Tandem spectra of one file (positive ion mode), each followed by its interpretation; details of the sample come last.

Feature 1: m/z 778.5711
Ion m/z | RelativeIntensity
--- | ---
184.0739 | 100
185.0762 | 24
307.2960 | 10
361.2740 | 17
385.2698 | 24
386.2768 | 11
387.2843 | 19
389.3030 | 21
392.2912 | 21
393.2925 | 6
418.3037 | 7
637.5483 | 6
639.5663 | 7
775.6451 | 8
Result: Composition C45H81NO7P+; not identified further. Class: Glycerophospholipids. RT = 482 s.
Peaks: m/z 392.2912 C20H43NO4P+; m/z 361.2740 C23H37O3+

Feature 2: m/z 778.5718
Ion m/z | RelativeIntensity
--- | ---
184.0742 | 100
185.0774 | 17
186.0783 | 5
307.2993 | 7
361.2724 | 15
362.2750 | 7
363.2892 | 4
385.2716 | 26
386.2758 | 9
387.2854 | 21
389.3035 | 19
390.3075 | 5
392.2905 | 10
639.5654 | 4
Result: Composition C45H81NO7P+; not identified further. Class: Glycerophospholipids. RT = 485 s.
Peaks: m/z 385.2716 C18H42O6P+; m/z 363.2892 C23H39O3+; m/z 307.2993 C21H39O+

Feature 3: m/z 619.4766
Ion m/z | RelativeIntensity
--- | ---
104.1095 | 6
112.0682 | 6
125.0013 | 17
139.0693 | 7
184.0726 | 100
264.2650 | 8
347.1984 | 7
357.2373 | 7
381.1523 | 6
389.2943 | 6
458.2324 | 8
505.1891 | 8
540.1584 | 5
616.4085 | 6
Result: Lipid: SM 28:1;O2 (C33H67N2O6P, [M+H]+). Only the total of carbons and double bonds is known. RT = 487 s.
Peaks: m/z 389.2943 C20H42N2O3P+; m/z 347.1984 C17H32O5P+

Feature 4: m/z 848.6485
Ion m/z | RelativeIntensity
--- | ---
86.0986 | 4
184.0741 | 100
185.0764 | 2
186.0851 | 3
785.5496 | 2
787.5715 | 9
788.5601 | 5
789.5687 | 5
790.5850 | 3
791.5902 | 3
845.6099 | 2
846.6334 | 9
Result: Level 3: PC O-42:6 | C50H90NO7P | [M+H]+. Sum composition; the individual chains are not resolved. RT = 515 s

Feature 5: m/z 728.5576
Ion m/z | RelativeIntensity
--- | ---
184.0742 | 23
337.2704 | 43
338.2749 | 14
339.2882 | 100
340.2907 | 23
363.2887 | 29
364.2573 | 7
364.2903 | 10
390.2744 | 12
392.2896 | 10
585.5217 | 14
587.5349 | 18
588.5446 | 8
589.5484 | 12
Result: Composition C41H79NO7P+; not identified further. Class: Glycerophospholipids. RT = 544 s.
Peaks: m/z 363.2887 C23H39O3+; m/z 339.2882 C21H39O3+

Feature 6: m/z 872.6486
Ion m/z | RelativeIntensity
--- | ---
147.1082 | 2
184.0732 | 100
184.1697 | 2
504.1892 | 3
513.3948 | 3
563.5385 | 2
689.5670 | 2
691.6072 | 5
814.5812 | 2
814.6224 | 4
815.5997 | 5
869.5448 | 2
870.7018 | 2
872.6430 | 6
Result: Lipid: PC O-44:8 (C52H90NO7P, [M+H]+). Sum composition; the individual chains are not resolved. RT = 553 s

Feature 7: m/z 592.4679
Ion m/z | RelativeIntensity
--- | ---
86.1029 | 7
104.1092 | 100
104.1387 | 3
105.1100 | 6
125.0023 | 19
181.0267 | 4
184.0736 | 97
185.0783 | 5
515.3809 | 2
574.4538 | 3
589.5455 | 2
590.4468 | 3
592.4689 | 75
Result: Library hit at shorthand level: LPC O-24:1 | C32H66NO6P | [M+H]+. The chain is known only by its carbons and double bonds. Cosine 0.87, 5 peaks. RT = 568 s

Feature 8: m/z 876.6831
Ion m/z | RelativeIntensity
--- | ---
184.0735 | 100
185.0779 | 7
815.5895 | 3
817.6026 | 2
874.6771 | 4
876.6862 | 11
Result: [M+H]+ of PC O-44:6, C52H94NO7P (rule-based lipid annotation). Sum composition; the individual chains are not resolved. RT = 578 s

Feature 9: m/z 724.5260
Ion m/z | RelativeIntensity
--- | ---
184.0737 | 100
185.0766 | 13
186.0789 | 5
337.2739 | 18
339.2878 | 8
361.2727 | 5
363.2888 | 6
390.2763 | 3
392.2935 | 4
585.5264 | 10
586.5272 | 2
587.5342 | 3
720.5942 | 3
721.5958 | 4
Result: Composition C41H75NO7P+; not identified further. Class: Glycerophospholipids. RT = 579 s.
Peaks: m/z 585.5264 C39H69O3+ loss of C2H6NO4P; m/z 363.2888 C23H39O3+; m/z 361.2727 C23H37O3+; m/z 337.2739 C21H37O3+

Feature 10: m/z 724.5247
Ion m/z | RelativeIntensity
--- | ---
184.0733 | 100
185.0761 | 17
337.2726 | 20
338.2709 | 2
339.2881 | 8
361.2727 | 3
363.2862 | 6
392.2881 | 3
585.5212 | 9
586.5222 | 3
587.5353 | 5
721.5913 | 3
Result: Composition C41H75NO7P+; not identified further. Class: Glycerophospholipids. RT = 580 s.
Peaks: m/z 337.2726 C21H37O3+

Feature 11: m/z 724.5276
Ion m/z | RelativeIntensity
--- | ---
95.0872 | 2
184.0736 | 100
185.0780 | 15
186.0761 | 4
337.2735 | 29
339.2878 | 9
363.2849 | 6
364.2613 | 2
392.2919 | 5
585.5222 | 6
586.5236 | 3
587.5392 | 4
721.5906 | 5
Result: Composition C41H75NO7P+; not identified further. Class: Glycerophospholipids. RT = 581 s.
Peaks: m/z 585.5222 C39H69O3+ loss of C2H6NO4P; m/z 392.2919 C20H43NO4P+; m/z 337.2735 C21H37O3+

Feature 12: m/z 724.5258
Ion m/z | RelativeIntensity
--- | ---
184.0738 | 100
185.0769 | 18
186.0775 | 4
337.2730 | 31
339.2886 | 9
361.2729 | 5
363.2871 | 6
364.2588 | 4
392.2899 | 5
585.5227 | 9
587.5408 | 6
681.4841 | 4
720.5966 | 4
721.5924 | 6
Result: Composition C41H75NO7P+; not identified further. Class: Glycerophospholipids. RT = 583 s.
Peaks: m/z 587.5408 C39H71O3+ loss of C2H4NO4P; m/z 585.5227 C39H69O3+ loss of C2H6NO4P; m/z 361.2729 C23H37O3+; m/z 339.2886 C21H39O3+; m/z 337.2730 C21H37O3+

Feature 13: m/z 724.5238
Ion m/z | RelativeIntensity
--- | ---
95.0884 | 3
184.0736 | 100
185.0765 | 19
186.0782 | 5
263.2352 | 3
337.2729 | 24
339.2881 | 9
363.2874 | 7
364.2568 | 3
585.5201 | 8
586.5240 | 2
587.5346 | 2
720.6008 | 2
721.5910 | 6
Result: Composition C41H75NO7P+; not identified further. Class: Glycerophospholipids. RT = 584 s.
Peaks: m/z 337.2729 C21H37O3+

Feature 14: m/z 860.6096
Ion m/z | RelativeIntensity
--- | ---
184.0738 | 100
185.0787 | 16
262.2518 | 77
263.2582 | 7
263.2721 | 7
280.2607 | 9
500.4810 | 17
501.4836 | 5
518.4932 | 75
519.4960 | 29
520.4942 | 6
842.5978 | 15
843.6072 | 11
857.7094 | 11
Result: phosphatidylcholine; PC 42:7; C50H86NO8P; [M+H]+. RT = 589 s.
Peaks: m/z 518.4932 C34H64NO2+

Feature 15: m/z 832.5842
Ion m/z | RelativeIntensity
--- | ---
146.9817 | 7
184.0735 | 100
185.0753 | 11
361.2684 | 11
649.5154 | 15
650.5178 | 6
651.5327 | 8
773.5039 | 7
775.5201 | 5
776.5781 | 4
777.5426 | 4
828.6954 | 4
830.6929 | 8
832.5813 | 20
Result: Likely formula C48H82NO8P ([M+H]+, ion C48H83NO8P+). Class: Glycerophospholipids. RT = 601 s.
Peaks: m/z 832.5813 precursor; m/z 777.5426 C45H78O8P+ loss of C3H5N

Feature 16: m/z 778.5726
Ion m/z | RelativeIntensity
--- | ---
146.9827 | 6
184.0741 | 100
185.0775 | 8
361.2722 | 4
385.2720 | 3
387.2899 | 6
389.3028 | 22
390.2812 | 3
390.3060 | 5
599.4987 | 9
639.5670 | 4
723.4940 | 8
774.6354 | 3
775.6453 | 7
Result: Likely formula C45H80NO7P ([M+H]+, ion C45H81NO7P+). Class: Glycerophospholipids. RT = 614 s.
Peaks: m/z 387.2899 C25H39O3+

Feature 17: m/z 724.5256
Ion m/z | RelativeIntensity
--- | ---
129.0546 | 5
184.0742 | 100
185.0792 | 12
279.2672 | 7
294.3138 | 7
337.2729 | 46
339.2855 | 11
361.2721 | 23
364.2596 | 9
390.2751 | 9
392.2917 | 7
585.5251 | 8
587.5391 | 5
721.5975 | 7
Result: Composition C41H75NO7P+; not identified further. RT = 614 s.
Peaks: m/z 587.5391 C39H71O3+ loss of C2H4NO4P; m/z 585.5251 C39H69O3+ loss of C2H6NO4P; m/z 392.2917 C20H43NO4P+; m/z 337.2729 C21H37O3+; m/z 129.0546 C6H9O3+

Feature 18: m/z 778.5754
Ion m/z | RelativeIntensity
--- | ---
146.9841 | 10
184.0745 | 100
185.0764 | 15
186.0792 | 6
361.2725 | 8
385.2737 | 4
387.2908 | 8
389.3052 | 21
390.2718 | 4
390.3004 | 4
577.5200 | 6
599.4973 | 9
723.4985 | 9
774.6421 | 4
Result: Likely formula C45H80NO7P ([M+H]+, ion C45H81NO7P+). Class: Glycerophospholipids. RT = 615 s.
Peaks: m/z 577.5200 C37H69O4+; m/z 389.3052 C25H41O3+; m/z 387.2908 C25H39O3+; m/z 361.2725 C23H37O3+; m/z 146.9841 C4H4O4P+

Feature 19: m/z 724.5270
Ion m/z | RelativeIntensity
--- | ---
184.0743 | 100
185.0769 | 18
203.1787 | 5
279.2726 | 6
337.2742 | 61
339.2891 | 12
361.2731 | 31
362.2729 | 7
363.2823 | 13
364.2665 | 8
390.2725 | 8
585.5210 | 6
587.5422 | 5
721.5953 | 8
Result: Composition C41H75NO7P+; not identified further. Class: Glycerophospholipids. RT = 615 s.
Peaks: m/z 587.5422 C39H71O3+ loss of C2H4NO4P; m/z 361.2731 C23H37O3+; m/z 339.2891 C21H39O3+; m/z 337.2742 C21H37O3+

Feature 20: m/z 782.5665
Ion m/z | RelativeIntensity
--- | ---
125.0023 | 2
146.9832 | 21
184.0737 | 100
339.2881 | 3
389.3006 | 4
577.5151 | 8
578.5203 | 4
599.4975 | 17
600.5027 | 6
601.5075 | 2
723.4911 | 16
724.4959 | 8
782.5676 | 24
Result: Composition C42H82NNaO8P+; not identified further. Class: Glycerophospholipids. RT = 619 s.
Peaks: m/z 782.5676 precursor; m/z 723.4911 C39H73NaO8P+ loss of C3H9N; m/z 577.5151 C35H70NaO4+

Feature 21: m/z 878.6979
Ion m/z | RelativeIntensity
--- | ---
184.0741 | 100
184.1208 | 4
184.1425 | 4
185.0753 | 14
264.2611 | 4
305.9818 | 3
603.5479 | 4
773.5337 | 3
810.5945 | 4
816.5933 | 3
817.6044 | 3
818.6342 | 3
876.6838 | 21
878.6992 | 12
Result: ether phosphatidylcholine; PC O-44:5; C52H96NO7P; [M+H]+. Sum composition; the individual chains are not resolved. RT = 635 s

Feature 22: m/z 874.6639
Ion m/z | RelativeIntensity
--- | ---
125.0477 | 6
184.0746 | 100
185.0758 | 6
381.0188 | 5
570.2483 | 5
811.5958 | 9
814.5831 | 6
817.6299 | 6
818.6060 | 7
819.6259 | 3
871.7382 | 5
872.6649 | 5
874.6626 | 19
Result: [M+H]+ of PC O-44:7, C52H92NO7P (rule-based lipid annotation). Only the total of carbons and double bonds is known. RT = 635 s.
Peaks: m/z 874.6626 precursor; m/z 818.6060 C48H85NO7P+ loss of C4H8

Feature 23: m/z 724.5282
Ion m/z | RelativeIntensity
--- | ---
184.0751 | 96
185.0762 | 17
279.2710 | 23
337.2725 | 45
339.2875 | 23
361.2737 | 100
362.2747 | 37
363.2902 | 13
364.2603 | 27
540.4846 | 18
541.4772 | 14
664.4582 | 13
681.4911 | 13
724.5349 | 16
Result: Composition C41H75NO7P+; not identified further. Class: Glycerophospholipids. RT = 647 s.
Peaks: m/z 724.5349 precursor; m/z 364.2603 C18H39NO4P+; m/z 363.2902 C23H39O3+; m/z 361.2737 C23H37O3+

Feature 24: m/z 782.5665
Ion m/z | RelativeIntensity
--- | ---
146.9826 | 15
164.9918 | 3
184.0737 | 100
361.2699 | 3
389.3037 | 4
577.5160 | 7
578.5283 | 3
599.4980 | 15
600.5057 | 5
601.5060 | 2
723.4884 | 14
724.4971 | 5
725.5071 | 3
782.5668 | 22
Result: Composition C42H82NNaO8P+; not identified further. Class: Glycerophospholipids. RT = 649 s.
Peaks: m/z 782.5668 precursor; m/z 577.5160 C35H70NaO4+; m/z 146.9826 C2H5NaO4P+

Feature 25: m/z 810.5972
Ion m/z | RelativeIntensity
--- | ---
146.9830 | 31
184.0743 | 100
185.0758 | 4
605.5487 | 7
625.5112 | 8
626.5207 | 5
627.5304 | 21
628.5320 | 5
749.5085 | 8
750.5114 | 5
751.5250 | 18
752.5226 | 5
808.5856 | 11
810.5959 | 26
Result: Composition C44H86NNaO8P+; not identified further. Class: Glycerophospholipids. RT = 654 s.
Peaks: m/z 810.5959 precursor; m/z 752.5226 C40H76NNaO8P+ loss of C4H10; m/z 751.5250 C41H77NaO8P+ loss of C3H9N; m/z 146.9830 C2H5NaO4P+

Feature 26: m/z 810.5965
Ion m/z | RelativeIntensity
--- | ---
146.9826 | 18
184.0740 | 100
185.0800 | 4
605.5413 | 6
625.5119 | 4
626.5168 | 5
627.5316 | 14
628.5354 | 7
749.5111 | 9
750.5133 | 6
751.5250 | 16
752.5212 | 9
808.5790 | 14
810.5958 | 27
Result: Composition C44H86NNaO8P+; not identified further. Class: Glycerophospholipids. RT = 658 s.
Peaks: m/z 810.5958 precursor; m/z 752.5212 C40H76NNaO8P+ loss of C4H10; m/z 751.5250 C41H77NaO8P+ loss of C3H9N; m/z 627.5316 C39H72NaO4+ loss of C5H14NO4P; m/z 146.9826 C2H5NaO4P+

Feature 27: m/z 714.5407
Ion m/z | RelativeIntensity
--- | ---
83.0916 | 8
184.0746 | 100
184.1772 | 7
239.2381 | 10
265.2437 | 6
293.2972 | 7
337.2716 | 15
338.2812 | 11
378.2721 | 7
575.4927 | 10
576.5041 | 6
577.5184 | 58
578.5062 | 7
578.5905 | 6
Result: ether phosphatidylcholine; PC O-32:3; C40H76NO7P; [M+H]+. RT = 660 s.
Peaks: m/z 578.5905 C38H76NO2+ loss of C2HO5P; m/z 577.5184 C37H69O4+ loss of C3H8NO3P; m/z 575.4927 C36H65NO4+•; m/z 338.2812 C17H41NO3P+; m/z 239.2381 C16H31O+

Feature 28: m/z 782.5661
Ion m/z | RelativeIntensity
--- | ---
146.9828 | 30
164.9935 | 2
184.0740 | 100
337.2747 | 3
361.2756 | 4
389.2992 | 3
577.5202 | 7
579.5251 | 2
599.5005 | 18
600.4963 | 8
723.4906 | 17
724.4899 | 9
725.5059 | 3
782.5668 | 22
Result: Composition C42H82NNaO8P+; not identified further. Class: Glycerophospholipids. RT = 679 s.
Peaks: m/z 782.5668 precursor; m/z 724.4899 C38H72NNaO8P+ loss of C4H10; m/z 600.4963 C36H67NNaO4+ loss of C6H15O4P; m/z 599.5005 C37H68NaO4+ loss of C5H14NO4P; m/z 146.9828 C2H5NaO4P+

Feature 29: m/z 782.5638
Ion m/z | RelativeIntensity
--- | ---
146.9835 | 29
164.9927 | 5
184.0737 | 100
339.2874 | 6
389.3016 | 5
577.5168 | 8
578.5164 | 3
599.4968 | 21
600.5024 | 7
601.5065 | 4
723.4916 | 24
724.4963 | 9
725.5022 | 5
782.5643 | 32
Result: Composition C42H82NNaO8P+; not identified further. RT = 681 s.
Peaks: m/z 782.5643 precursor; m/z 723.4916 C39H73NaO8P+ loss of C3H9N; m/z 577.5168 C35H70NaO4+; m/z 389.3016 C23H42NaO3+; m/z 339.2874 C19H40NaO3+; m/z 164.9927 C2H7NaO5P+; m/z 146.9835 C4H4O4P+

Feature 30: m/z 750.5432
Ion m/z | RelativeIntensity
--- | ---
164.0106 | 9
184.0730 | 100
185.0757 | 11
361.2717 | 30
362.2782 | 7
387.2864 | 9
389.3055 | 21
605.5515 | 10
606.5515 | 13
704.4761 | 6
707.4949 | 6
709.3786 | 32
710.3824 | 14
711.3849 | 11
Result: Composition C43H77NO7P+; not identified further. Class: Glycerophospholipids. RT = 685 s.
Peaks: m/z 605.5515 C39H73O4+ loss of C4H4NO3P; m/z 389.3055 C25H41O3+; m/z 164.0106 C4H7NO4P+

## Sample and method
Organism or sample type: Homo sapiens
Acquired on: maXis
Study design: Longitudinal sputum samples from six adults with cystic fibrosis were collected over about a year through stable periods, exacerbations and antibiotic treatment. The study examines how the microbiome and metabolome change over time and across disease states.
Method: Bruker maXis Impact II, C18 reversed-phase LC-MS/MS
Material: sputum
Clinical group: cystic fibrosis
Extract: ethyl acetate and methanol
Data set: Longitudinal CF Sputum Samples
Keywords: Cystic Fibrosis
Accession: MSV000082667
